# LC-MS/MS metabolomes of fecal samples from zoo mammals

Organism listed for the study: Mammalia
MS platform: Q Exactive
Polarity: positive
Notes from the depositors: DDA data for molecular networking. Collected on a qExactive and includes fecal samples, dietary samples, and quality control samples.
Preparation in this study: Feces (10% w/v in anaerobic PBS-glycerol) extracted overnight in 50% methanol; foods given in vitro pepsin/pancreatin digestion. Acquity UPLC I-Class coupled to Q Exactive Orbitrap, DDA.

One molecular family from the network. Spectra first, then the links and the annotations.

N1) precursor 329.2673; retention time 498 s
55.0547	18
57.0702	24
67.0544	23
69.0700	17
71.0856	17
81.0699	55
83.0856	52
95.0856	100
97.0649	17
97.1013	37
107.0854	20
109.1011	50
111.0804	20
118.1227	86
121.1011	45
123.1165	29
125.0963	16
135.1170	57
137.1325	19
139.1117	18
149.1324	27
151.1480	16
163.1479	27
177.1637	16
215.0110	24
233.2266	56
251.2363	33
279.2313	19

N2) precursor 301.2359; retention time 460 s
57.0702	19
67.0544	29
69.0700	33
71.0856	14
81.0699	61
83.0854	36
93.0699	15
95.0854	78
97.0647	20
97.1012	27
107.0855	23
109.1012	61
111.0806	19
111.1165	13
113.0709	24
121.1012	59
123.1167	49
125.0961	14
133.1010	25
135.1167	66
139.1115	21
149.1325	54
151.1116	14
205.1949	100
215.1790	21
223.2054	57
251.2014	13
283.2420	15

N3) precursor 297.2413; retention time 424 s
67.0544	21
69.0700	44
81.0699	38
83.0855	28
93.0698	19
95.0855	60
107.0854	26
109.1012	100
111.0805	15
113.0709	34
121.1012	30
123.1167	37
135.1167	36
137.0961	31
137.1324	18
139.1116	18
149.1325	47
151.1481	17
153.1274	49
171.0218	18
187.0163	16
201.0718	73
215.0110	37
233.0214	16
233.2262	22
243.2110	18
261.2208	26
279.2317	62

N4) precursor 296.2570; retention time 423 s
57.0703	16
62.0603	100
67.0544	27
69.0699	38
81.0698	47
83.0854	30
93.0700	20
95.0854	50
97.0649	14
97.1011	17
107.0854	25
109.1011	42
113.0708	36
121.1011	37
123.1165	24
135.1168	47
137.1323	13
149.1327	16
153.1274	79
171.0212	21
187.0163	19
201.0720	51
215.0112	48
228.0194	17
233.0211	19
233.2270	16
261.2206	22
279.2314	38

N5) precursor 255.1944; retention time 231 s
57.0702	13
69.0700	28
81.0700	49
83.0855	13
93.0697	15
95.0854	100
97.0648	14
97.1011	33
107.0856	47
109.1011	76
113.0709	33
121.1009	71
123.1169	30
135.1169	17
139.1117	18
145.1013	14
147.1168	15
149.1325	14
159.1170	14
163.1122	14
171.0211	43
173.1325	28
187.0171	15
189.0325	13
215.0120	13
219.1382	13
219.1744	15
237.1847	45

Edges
N3 - N4: 0.9842 (+O -HN)
N3 - N5: 42.0468 (+C3H6)
N1 - N3: 32.0260 (+CH4O)
N1 - N2: 28.0313 (+C2H4)

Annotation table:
N4: Fragments are those of a N-acylethanolamine. Mass fits NAE 16:2, C18H33NO2, as [M+H]+.
N3: Ion formula C18H33O3+; adduct and structure open. (p = 1.00)
N5: Ion formula C15H27O3+; adduct and structure open. (p = 0.96)
N1: Ion C19H37O4+, likely [M+H]+ of C19H36O4; structure open. (p = 0.95)
N2: Ion C17H33O4+, likely [M+H]+ of C17H32O4; structure open.
